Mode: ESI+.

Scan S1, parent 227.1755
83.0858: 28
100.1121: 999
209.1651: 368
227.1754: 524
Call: Composition C12H23N2O2+; not identified further. Confidence 1.00. Elutes at 1.3 min.
Annotated peaks: 227.1754: precursor; 209.1651: C12H21N2O+ (loss of H2O); 100.1121: C6H14N+

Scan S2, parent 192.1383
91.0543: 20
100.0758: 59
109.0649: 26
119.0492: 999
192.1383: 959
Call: Composition C12H18NO+; not identified further. Confidence 1.00. Elutes at 1.3 min.
Annotated peaks: 192.1383: precursor; 119.0492: C8H7O+ (loss of C4H11N); 100.0758: C5H10NO+ (loss of C7H8)

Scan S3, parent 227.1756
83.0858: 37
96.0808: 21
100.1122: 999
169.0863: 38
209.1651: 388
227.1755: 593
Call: Composition C12H23N2O2+; not identified further. Confidence 1.00. Elutes at 1.4 min.
Annotated peaks: 227.1755: precursor; 209.1651: C12H21N2O+ (loss of H2O); 100.1122: C6H14N+

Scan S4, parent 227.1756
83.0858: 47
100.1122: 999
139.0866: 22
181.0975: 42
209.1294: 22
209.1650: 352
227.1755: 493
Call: Composition C12H23N2O2+; not identified further. Confidence 1.00. Elutes at 1.5 min.
Annotated peaks: 227.1755: precursor; 209.1650: C12H21N2O+ (loss of H2O); 100.1122: C6H14N+; 83.0858: C6H11+

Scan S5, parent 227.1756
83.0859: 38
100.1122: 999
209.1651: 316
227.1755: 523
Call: Composition C12H23N2O2+; not identified further. Confidence 1.00. Elutes at 1.6 min.
Annotated peaks: 227.1755: precursor; 209.1651: C12H21N2O+ (loss of H2O); 100.1122: C6H14N+

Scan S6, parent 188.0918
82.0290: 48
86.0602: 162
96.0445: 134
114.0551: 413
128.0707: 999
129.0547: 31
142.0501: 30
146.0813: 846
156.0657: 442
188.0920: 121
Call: C8H14NO4+; most likely C8H13NO4 as [M+H]+. No structure assigned. Confidence 0.89. Elutes at 1.6 min.
Annotated peaks: 188.0920: precursor; 156.0657: C7H10NO3+ (loss of CH4O); 146.0813: C6H12NO3+ (loss of C2H2O); 128.0707: C6H10NO2+ (loss of C2H4O2); 114.0551: C5H8NO2+ (loss of C3H6O2); 96.0445: C5H6NO+ (loss of C3H8O3); 86.0602: C4H8NO+; 82.0290: C4H4NO+
Possible structures for C8H13NO4 [M+H]+ (probability): methyl (2S,4R)-1-acetyl-4-hydroxypyrrolidine-2-carboxylate, COC(=O)C1CC(O)CN1C(C)=O, p=8%; methyl (Z)-2-acetamido-4-methoxybut-2-enoate, COCC=C(NC(C)=O)C(=O)OC, p=6%; not listed, p=86%

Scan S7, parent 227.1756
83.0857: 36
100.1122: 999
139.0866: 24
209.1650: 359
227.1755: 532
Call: Composition C12H23N2O2+; not identified further. Confidence 1.00. Elutes at 1.7 min.
Annotated peaks: 227.1755: precursor; 209.1650: C12H21N2O+ (loss of H2O); 100.1122: C6H14N+

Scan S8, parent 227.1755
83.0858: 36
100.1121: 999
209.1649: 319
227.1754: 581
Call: Composition C12H23N2O2+; not identified further. Confidence 1.00. Elutes at 1.8 min.
Annotated peaks: 227.1754: precursor; 209.1649: C12H21N2O+ (loss of H2O); 100.1121: C6H14N+

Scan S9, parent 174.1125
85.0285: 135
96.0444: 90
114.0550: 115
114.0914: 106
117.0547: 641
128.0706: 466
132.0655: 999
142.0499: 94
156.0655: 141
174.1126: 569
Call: C8H16NO3+; most likely C8H15NO3 as [M+H]+. No structure assigned. Confidence 0.89. Elutes at 1.8 min.
Annotated peaks: 174.1126: precursor; 132.0655: C5H10NO3+ (loss of C3H6); 128.0706: C6H10NO2+ (loss of C2H6O); 117.0547: C5H9O3+ (loss of C3H7N); 114.0914: C6H12NO+ (loss of C2H4O2); 114.0550: C5H8NO2+ (loss of C3H8O); 96.0444: C5H6NO+ (loss of C3H10O2); 85.0285: C4H5O2+ (loss of C4H11NO)

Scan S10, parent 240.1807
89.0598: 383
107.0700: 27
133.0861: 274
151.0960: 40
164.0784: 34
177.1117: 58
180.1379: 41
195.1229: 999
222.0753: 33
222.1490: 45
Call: C10H26NO5+; most likely C10H22O5 as [M+NH4]+. No structure assigned. Confidence 0.94. Elutes at 1.8 min.
Annotated peaks: 195.1229: C8H19O5+ (loss of C2H7N); 177.1117: C8H17O4+ (loss of C2H9NO); 89.0598: C4H9O2+
Possible structures for C10H22O5 [M+NH4]+ (probability): 3,6,9,12-Tetraoxatetradecan-1-ol, CCOCCOCCOCCOCCO, p=43%; not listed, p=57%

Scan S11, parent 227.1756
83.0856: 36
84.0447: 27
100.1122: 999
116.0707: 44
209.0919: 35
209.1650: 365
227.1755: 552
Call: Composition C12H23N2O2+; not identified further. Confidence 1.00. Elutes at 1.9 min.
Annotated peaks: 227.1755: precursor; 209.1650: C12H21N2O+ (loss of H2O); 116.0707: C5H10NO2+; 100.1122: C6H14N+

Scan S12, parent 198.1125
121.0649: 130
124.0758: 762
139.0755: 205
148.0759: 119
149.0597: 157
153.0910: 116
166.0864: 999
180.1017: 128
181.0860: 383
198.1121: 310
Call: Composition C10H16NO3+; not identified further. Confidence 1.00. Elutes at 2.0 min.
Annotated peaks: 198.1121: precursor; 181.0860: C10H13O3+ (loss of NH3); 180.1017: C10H14NO2+ (loss of H2O); 166.0864: C9H12NO2+ (loss of CH4O); 153.0910: C9H13O2+ (loss of CH3NO); 149.0597: C9H9O2+ (loss of CH7NO); 148.0759: C9H10NO+ (loss of CH6O2); 139.0755: C8H11O2+ (loss of C2H5NO); 124.0758: C7H10NO+ (loss of C3H6O2); 121.0649: C8H9O+ (loss of C2H7NO2)

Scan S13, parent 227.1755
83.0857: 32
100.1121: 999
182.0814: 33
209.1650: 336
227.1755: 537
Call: Composition C12H23N2O2+; not identified further. Confidence 1.00. Elutes at 2.0 min.
Annotated peaks: 227.1755: precursor; 209.1650: C12H21N2O+ (loss of H2O); 100.1121: C6H14N+

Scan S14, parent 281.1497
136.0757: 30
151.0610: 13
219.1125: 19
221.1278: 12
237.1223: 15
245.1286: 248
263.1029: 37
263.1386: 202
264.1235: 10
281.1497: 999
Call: Composition C14H21N2O4+; not identified further. Confidence 0.99. Elutes at 2.0 min.
Annotated peaks: 281.1497: precursor; 264.1235: C14H18NO4+ (loss of NH3); 263.1386: C14H19N2O3+ (loss of H2O); 245.1286: C14H17N2O2+ (loss of 2 H2O); 221.1278: C12H17N2O2+ (loss of C2H4O2); 219.1125: C12H15N2O2+ (loss of C2H6O2); 136.0757: C8H10NO+
Possible structures for C14H20N2O4 [M+H]+ (probability): NCCCC(NC(Cc1ccccc1)C(=O)O)C(=O)O, p=16%; 2,5-bis(propylamino)terephthalic acid, CCCNc1cc(C(=O)O)c(NCCC)cc1C(=O)O, p=9%; not listed, p=75%

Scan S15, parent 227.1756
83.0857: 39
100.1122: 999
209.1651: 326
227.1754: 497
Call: Composition C12H23N2O2+; not identified further. Confidence 1.00. Elutes at 2.1 min.
Annotated peaks: 227.1754: precursor; 209.1651: C12H21N2O+ (loss of H2O); 100.1122: C6H14N+

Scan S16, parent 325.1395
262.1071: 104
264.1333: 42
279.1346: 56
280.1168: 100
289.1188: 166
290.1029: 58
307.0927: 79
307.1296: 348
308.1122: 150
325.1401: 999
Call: Composition C15H21N2O6+; not identified further. Confidence 0.99. Elutes at 2.1 min.
Annotated peaks: 325.1401: precursor; 308.1122: C15H18NO6+ (loss of NH3); 307.1296: C15H19N2O5+ (loss of H2O); 290.1029: C15H16NO5+ (loss of H2O + NH3); 289.1188: C15H17N2O4+ (loss of 2 H2O); 279.1346: C14H19N2O4+ (loss of CH2O2); 262.1071: C14H16NO4+ (loss of CH5NO2)

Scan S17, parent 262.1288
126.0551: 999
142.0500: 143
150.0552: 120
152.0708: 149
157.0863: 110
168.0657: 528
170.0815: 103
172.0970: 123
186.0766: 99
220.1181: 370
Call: Composition C11H20NO6+; not identified further. Confidence 1.00. Elutes at 2.1 min.
Annotated peaks: 220.1181: C9H18NO5+ (loss of C2H2O); 186.0766: C8H12NO4+ (loss of C3H8O2); 172.0970: C8H14NO3+ (loss of C3H6O3); 170.0815: C8H12NO3+ (loss of C3H8O3); 168.0657: C8H10NO3+ (loss of C3H10O3); 157.0863: C8H13O3+; 152.0708: C8H10NO2+; 150.0552: C8H8NO2+; 142.0500: C6H8NO3+; 126.0551: C6H8NO2+

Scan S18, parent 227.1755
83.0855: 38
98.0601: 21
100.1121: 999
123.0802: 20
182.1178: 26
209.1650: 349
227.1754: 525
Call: Composition C12H23N2O2+; not identified further. Confidence 1.00. Elutes at 2.2 min.
Annotated peaks: 227.1754: precursor; 209.1650: C12H21N2O+ (loss of H2O); 100.1121: C6H14N+

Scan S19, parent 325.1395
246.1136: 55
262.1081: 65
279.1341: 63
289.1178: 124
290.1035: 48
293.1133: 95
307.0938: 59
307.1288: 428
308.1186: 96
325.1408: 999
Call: C15H21N2O6+; most likely C15H20N2O6 as [M+H]+. No structure assigned. Confidence 0.73. Elutes at 2.2 min.
Annotated peaks: 325.1408: precursor; 307.1288: C15H19N2O5+ (loss of H2O); 293.1133: C14H17N2O5+ (loss of CH4O); 290.1035: C15H16NO5+ (loss of H2O + NH3); 289.1178: C15H17N2O4+ (loss of 2 H2O); 279.1341: C14H19N2O4+ (loss of CH2O2); 262.1081: C14H16NO4+ (loss of CH5NO2); 246.1136: C14H16NO3+ (loss of CH5NO3)

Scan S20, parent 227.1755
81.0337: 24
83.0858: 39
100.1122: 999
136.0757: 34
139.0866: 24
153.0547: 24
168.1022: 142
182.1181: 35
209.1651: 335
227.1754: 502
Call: Composition C12H23N2O2+; not identified further. Confidence 1.00. Elutes at 2.2 min.
Annotated peaks: 227.1754: precursor; 209.1651: C12H21N2O+ (loss of H2O); 168.1022: C9H14NO2+ (loss of C3H9N); 100.1122: C6H14N+

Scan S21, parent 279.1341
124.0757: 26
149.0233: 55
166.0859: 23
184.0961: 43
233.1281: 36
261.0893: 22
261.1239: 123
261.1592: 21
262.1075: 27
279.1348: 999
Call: Composition C14H19N2O4+; not identified further. Confidence 0.94. Elutes at 2.3 min.
Annotated peaks: 279.1348: precursor; 262.1075: C14H16NO4+ (loss of NH3); 261.1239: C14H17N2O3+ (loss of H2O); 233.1281: C13H17N2O2+ (loss of CH2O2); 184.0961: C9H14NO3+ (loss of C5H5NO); 166.0859: C9H12NO2+; 149.0233: C8H5O3+; 124.0757: C7H10NO+

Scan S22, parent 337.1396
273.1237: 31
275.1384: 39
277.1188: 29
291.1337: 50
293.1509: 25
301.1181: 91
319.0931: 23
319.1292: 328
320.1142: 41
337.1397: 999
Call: C16H21N2O6+; most likely C16H20N2O6 as [M+H]+. No structure assigned. Confidence 0.76. Elutes at 2.3 min.
Annotated peaks: 337.1397: precursor; 320.1142: C16H18NO6+ (loss of NH3); 319.1292: C16H19N2O5+ (loss of H2O); 301.1181: C16H17N2O4+ (loss of 2 H2O); 293.1509: C15H21N2O4+ (loss of CO2); 291.1337: C15H19N2O4+ (loss of CH2O2); 277.1188: C14H17N2O4+ (loss of C2H4O2); 275.1384: C15H19N2O3+ (loss of CH2O3); 273.1237: C15H17N2O3+ (loss of CH2O2 + H2O)

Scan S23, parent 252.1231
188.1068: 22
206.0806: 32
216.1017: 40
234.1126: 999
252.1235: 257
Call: C13H18NO4+; most likely C13H17NO4 as [M+H]+. No structure assigned. Confidence 0.96. Elutes at 2.3 min.
Annotated peaks: 252.1235: precursor; 234.1126: C13H16NO3+ (loss of H2O)

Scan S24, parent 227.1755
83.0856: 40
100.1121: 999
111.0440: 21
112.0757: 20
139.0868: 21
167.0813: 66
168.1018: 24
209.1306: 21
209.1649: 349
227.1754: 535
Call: Composition C12H23N2O2+; not identified further. Confidence 1.00. Elutes at 2.3 min.
Annotated peaks: 227.1754: precursor; 209.1649: C12H21N2O+ (loss of H2O); 100.1121: C6H14N+

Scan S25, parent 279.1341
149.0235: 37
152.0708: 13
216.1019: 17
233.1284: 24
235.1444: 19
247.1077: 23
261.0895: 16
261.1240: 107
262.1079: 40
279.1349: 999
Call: Composition C14H19N2O4+; not identified further. Confidence 0.95. Elutes at 2.4 min.
Annotated peaks: 279.1349: precursor; 262.1079: C14H16NO4+ (loss of NH3); 261.1240: C14H17N2O3+ (loss of H2O); 247.1077: C13H15N2O3+ (loss of CH4O); 235.1444: C13H19N2O2+ (loss of CO2); 233.1284: C13H17N2O2+ (loss of CH2O2); 216.1019: C13H14NO2+ (loss of CH5NO2); 152.0708: C8H10NO2+; 149.0235: C8H5O3+

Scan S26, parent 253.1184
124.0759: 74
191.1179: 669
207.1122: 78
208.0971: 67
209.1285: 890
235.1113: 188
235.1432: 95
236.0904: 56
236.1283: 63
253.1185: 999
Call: C12H17N2O4+; most likely C12H16N2O4 as [M+H]+. No structure assigned. Confidence 0.72. Elutes at 2.4 min.
Annotated peaks: 253.1185: precursor; 209.1285: C11H17N2O2+ (loss of CO2); 208.0971: C11H14NO3+ (loss of CH3NO); 207.1122: C11H15N2O2+ (loss of CH2O2); 191.1179: C11H15N2O+ (loss of CH2O3); 124.0759: C7H10NO+

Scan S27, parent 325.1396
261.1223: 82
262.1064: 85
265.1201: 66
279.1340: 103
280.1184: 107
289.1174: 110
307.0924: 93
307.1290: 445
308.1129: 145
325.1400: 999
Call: Composition C15H21N2O6+; not identified further. Confidence 0.99. Elutes at 2.4 min.
Annotated peaks: 325.1400: precursor; 308.1129: C15H18NO6+ (loss of NH3); 307.1290: C15H19N2O5+ (loss of H2O); 280.1184: C14H18NO5+ (loss of CH3NO); 279.1340: C14H19N2O4+ (loss of CH2O2)

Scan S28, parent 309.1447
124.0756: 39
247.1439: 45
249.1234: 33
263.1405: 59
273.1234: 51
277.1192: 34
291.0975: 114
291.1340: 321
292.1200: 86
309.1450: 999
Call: Composition C15H21N2O5+; not identified further. Confidence 1.00. Elutes at 2.5 min.
Annotated peaks: 309.1450: precursor; 291.1340: C15H19N2O4+ (loss of H2O); 277.1192: C14H17N2O4+ (loss of CH4O); 273.1234: C15H17N2O3+ (loss of 2 H2O); 249.1234: C13H17N2O3+ (loss of C2H4O2); 247.1439: C14H19N2O2+ (loss of CH2O3); 124.0756: C7H10NO+

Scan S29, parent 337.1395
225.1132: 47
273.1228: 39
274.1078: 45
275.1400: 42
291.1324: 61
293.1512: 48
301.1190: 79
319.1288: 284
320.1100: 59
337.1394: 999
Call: C16H21N2O6+; most likely C16H20N2O6 as [M+H]+. No structure assigned. Confidence 0.75. Elutes at 2.5 min.
Annotated peaks: 337.1394: precursor; 319.1288: C16H19N2O5+ (loss of H2O); 301.1190: C16H17N2O4+ (loss of 2 H2O); 275.1400: C15H19N2O3+ (loss of CH2O3); 274.1078: C15H16NO4+ (loss of CH5NO2); 273.1228: C15H17N2O3+ (loss of CH2O2 + H2O); 225.1132: C12H17O4+

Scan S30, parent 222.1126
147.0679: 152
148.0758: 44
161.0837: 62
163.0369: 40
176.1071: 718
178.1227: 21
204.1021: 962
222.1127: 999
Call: C12H16NO3+; most likely C12H15NO3 as [M+H]+. No structure assigned. Confidence 0.92. Elutes at 2.5 min.
Annotated peaks: 222.1127: precursor; 204.1021: C12H14NO2+ (loss of H2O); 176.1071: C11H14NO+ (loss of CH2O2); 148.0758: C9H10NO+ (loss of C3H6O2); 147.0679: C9H9NO+•

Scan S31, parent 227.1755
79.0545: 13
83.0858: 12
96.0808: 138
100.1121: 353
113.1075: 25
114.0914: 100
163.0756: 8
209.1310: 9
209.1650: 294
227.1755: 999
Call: Composition C12H23N2O2+; not identified further. Confidence 0.99. Elutes at 2.5 min.
Annotated peaks: 227.1755: precursor; 209.1650: C12H21N2O+ (loss of H2O); 114.0914: C6H12NO+; 113.1075: C6H13N2+; 100.1121: C6H14N+; 96.0808: C6H10N+

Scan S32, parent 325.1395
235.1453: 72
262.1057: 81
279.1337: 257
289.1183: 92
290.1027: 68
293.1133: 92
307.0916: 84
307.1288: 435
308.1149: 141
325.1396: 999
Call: Composition C15H21N2O6+; not identified further. Confidence 0.99. Elutes at 2.6 min.
Annotated peaks: 325.1396: precursor; 307.1288: C15H19N2O5+ (loss of H2O); 293.1133: C14H17N2O5+ (loss of CH4O); 290.1027: C15H16NO5+ (loss of H2O + NH3); 289.1183: C15H17N2O4+ (loss of 2 H2O); 279.1337: C14H19N2O4+ (loss of CH2O2); 235.1453: C13H19N2O2+ (loss of C2H2O4)

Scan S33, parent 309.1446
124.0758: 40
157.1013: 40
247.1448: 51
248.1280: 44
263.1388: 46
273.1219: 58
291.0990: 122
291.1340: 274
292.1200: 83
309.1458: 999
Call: Composition C15H21N2O5+; not identified further. Confidence 0.99. Elutes at 2.6 min.
Annotated peaks: 309.1458: precursor; 291.1340: C15H19N2O4+ (loss of H2O); 263.1388: C14H19N2O3+ (loss of CH2O2); 248.1280: C14H18NO3+ (loss of CH3NO2); 247.1448: C14H19N2O2+ (loss of CH2O3); 157.1013: C12H13+; 124.0758: C7H10NO+

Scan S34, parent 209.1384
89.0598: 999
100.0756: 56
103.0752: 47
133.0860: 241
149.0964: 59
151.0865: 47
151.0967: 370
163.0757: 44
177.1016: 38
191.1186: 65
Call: C9H21O5+; most likely C9H20O5 as [M+H]+. No structure assigned. Confidence 0.97. Elutes at 2.6 min.
Annotated peaks: 151.0967: C6H15O4+ (loss of C3H6O); 133.0860: C6H13O3+ (loss of C3H8O2); 103.0752: C5H11O2+; 89.0598: C4H9O2+

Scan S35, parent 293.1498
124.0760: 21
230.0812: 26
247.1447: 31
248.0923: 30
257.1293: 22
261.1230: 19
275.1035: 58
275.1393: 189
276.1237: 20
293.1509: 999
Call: Composition C15H21N2O4+; not identified further. Confidence 0.99. Elutes at 2.6 min.
Annotated peaks: 293.1509: precursor; 276.1237: C15H18NO4+ (loss of NH3); 275.1393: C15H19N2O3+ (loss of H2O); 261.1230: C14H17N2O3+ (loss of CH4O); 257.1293: C15H17N2O2+ (loss of 2 H2O); 248.0923: C13H14NO4+ (loss of C2H7N); 247.1447: C14H19N2O2+ (loss of CH2O2); 230.0812: C13H12NO3+ (loss of C2H9NO); 124.0760: C7H10NO+

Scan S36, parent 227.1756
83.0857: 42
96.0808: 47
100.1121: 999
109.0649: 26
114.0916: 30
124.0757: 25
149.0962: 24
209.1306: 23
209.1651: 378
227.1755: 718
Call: Composition C12H23N2O2+; not identified further. Confidence 1.00. Elutes at 2.6 min.
Annotated peaks: 227.1755: precursor; 209.1651: C12H21N2O+ (loss of H2O); 100.1121: C6H14N+; 96.0808: C6H10N+; 83.0857: C6H11+

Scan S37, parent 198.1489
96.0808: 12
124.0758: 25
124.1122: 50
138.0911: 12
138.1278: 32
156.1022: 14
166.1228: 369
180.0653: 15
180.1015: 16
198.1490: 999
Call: Composition C11H20NO2+; not identified further. Confidence 1.00. Elutes at 2.6 min.
Annotated peaks: 198.1490: precursor; 166.1228: C10H16NO+ (loss of CH4O); 138.1278: C9H16N+ (loss of C2H4O2); 124.1122: C8H14N+ (loss of C3H6O2); 124.0758: C7H10NO+ (loss of C4H10O)

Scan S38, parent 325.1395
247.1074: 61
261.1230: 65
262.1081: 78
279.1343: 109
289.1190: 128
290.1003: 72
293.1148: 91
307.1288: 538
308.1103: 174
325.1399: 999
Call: Composition C15H21N2O6+; not identified further. Confidence 0.99. Elutes at 2.6 min.
Annotated peaks: 325.1399: precursor; 307.1288: C15H19N2O5+ (loss of H2O); 289.1190: C15H17N2O4+ (loss of 2 H2O); 279.1343: C14H19N2O4+ (loss of CH2O2); 262.1081: C14H16NO4+ (loss of CH5NO2); 261.1230: C14H17N2O3+ (loss of CH2O2 + H2O); 247.1074: C13H15N2O3+ (loss of C2H6O3)

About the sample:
Source given for the study: environmental samples
Acquired on: Q Exactive
Material: reef water dissolved organic matter
Setting: coral reef
Project: Moorea2021 Diel PearlJam Recharge
